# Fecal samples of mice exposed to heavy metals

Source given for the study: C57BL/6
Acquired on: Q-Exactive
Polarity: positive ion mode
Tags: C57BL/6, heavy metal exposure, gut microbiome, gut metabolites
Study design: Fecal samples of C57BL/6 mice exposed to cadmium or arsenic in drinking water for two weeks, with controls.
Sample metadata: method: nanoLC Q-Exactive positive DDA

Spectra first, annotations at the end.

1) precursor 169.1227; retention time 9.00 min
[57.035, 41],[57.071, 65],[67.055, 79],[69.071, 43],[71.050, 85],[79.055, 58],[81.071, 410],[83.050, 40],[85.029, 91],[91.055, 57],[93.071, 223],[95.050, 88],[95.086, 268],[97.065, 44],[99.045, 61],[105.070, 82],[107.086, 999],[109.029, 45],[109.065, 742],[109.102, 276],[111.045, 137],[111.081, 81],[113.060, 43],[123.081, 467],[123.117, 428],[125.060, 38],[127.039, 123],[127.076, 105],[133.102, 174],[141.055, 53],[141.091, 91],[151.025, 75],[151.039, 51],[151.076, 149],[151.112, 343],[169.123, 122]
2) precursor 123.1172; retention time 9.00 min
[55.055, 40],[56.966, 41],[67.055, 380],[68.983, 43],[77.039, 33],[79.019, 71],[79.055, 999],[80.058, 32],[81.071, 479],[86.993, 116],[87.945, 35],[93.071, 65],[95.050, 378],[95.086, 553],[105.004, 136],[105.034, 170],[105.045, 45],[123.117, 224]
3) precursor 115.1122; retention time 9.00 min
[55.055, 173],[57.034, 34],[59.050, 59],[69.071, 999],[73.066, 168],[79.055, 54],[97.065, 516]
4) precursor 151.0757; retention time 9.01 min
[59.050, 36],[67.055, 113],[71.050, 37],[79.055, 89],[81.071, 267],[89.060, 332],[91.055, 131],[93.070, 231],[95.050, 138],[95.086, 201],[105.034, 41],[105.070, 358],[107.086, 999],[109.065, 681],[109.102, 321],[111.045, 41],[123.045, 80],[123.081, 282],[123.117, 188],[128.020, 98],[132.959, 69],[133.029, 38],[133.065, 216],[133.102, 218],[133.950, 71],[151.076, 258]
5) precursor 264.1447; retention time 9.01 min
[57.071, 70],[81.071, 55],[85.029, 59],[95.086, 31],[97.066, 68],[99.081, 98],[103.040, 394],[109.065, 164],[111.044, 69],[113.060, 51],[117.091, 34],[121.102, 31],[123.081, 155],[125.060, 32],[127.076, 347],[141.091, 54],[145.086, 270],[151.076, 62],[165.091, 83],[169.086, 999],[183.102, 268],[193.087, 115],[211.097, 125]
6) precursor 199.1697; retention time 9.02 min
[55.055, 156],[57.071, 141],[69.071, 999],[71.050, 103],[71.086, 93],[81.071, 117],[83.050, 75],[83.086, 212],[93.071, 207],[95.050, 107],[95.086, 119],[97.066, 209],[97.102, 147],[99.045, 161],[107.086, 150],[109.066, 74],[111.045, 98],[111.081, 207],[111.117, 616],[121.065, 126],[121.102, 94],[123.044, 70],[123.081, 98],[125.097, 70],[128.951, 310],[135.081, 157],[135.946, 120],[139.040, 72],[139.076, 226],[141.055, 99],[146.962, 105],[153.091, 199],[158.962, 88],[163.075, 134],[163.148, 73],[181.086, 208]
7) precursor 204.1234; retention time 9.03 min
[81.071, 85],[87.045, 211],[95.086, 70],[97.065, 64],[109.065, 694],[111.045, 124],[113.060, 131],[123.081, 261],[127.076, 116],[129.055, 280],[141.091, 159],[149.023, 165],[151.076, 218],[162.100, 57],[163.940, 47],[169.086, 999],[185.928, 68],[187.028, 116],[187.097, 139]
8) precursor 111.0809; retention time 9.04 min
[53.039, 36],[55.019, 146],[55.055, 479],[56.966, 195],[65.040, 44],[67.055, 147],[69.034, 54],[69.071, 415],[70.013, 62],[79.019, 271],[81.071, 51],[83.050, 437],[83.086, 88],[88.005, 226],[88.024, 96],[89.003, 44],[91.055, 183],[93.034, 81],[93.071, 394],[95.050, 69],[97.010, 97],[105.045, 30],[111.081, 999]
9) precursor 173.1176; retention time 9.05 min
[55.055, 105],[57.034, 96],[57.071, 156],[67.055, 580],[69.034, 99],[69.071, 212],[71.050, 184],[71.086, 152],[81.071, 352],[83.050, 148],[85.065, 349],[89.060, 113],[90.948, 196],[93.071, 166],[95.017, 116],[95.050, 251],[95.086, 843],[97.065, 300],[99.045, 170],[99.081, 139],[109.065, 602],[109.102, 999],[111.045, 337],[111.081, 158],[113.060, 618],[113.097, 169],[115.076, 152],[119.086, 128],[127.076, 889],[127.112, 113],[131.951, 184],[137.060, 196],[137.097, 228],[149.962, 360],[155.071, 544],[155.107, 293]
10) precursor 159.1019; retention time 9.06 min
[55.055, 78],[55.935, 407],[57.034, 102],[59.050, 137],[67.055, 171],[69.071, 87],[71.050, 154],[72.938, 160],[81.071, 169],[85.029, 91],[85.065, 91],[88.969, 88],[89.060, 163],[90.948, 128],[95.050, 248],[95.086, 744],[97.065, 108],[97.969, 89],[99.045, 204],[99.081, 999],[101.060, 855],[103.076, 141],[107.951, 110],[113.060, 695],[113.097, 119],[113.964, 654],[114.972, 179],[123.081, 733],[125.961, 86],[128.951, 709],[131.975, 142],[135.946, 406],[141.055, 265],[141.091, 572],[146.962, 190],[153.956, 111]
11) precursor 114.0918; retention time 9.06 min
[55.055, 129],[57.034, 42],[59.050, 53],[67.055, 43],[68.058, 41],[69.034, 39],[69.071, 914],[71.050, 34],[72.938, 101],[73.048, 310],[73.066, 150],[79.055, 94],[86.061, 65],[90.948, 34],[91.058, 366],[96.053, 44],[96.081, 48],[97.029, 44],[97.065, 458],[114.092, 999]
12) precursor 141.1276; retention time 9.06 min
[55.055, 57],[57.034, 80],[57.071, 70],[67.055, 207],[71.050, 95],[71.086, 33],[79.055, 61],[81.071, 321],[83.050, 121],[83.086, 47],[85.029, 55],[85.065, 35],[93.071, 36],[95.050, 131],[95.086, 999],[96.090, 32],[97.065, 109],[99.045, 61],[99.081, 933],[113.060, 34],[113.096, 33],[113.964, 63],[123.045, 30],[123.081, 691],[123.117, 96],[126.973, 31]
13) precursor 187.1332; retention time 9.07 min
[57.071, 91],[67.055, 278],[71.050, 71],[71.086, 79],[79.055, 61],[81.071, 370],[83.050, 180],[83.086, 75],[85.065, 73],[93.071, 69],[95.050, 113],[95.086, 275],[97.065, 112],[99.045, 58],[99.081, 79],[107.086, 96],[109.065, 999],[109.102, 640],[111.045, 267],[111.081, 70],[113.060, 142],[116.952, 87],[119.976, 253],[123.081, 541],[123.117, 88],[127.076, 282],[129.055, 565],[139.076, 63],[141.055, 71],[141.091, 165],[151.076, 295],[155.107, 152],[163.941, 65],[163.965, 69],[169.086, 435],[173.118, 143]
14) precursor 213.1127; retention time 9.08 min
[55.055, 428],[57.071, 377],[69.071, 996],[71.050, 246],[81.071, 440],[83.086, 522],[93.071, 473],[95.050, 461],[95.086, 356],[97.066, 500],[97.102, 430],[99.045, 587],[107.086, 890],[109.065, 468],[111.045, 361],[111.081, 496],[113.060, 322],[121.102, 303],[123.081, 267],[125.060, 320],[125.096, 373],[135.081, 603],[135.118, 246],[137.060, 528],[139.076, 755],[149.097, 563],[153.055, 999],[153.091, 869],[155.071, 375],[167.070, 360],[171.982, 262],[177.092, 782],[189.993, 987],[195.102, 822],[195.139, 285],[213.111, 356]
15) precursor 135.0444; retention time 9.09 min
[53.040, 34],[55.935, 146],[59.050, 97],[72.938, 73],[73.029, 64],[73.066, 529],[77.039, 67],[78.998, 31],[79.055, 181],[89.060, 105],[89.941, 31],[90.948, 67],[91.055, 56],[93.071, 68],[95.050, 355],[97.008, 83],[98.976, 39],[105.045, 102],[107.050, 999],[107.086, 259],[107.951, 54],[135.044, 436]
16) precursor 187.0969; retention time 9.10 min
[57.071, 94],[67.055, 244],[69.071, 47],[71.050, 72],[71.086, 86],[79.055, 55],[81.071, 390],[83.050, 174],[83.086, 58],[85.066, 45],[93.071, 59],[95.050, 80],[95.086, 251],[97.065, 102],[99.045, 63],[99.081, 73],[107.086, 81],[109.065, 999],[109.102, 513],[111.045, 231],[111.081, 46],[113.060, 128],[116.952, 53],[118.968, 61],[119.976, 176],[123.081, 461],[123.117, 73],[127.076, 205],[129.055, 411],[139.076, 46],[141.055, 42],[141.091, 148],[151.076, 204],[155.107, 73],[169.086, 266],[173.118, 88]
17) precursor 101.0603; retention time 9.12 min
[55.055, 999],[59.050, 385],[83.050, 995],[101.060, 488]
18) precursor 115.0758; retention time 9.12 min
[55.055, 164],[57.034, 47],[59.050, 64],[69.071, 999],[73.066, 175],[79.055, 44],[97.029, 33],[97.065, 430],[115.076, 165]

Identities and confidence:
1 (169.1227): Composition C10H17O2+; not identified further.
2 (123.1172): Composition C9H15+; not identified further. (p = 1.00)
3 (115.1122): C7H15O+; most likely C7H14O as [M+H]+. No structure assigned. Likely class: Organooxygen compounds. (p = 0.94)
4 (151.0757): Composition C9H11O2+; not identified further. (p = 1.00)
5 (264.1447): C11H22NO6+; most likely C11H18O6 as [M+NH4]+. No structure assigned.
6 (199.1697): Composition C12H23O2+; not identified further. Likely class: Lactones.
Chance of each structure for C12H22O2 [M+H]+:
- 5-Dodecanolide, CCCCCCCC1CCCC(=O)O1, p=0.25
- gamma-Dodecalactone, CCCCCCCCC1CCC(=O)O1, p=0.04
- 3-Heptyldihydro-5-methyl-2(3H)-furanone, CCCCCCCC1CC(C)OC1=O, p=0.04
- something else, p=0.67
7 (204.1234): Composition C9H18NO4+; not identified further.
8 (111.0809): Composition C7H11O+; not identified further. (p = 0.99)
9 (173.1176): Composition C9H17O3+; not identified further.
10 (159.1019): C8H15O3+; most likely C8H14O3 as [M+H]+. No structure assigned.
11 (114.0918): Composition C6H12NO+; not identified further.
12 (141.1276): C9H17O+; most likely C9H16O as [M+H]+. No structure assigned. (p = 0.96)
13 (187.1332): C10H19O3+; most likely C10H18O3 as [M+H]+. No structure assigned.
14 (213.1127): Composition C11H17O4+; not identified further.
15 (135.0444): Composition C8H7O2+; not identified further.
16 (187.0969): C9H15O4+; most likely C9H14O4 as [M+H]+. No structure assigned. (p = 0.82)
17 (101.0603): Composition C5H9O2+; not identified further. Likely class: Lactones.
18 (115.0758): Composition C6H11O2+; not identified further. Likely class: Lactones.
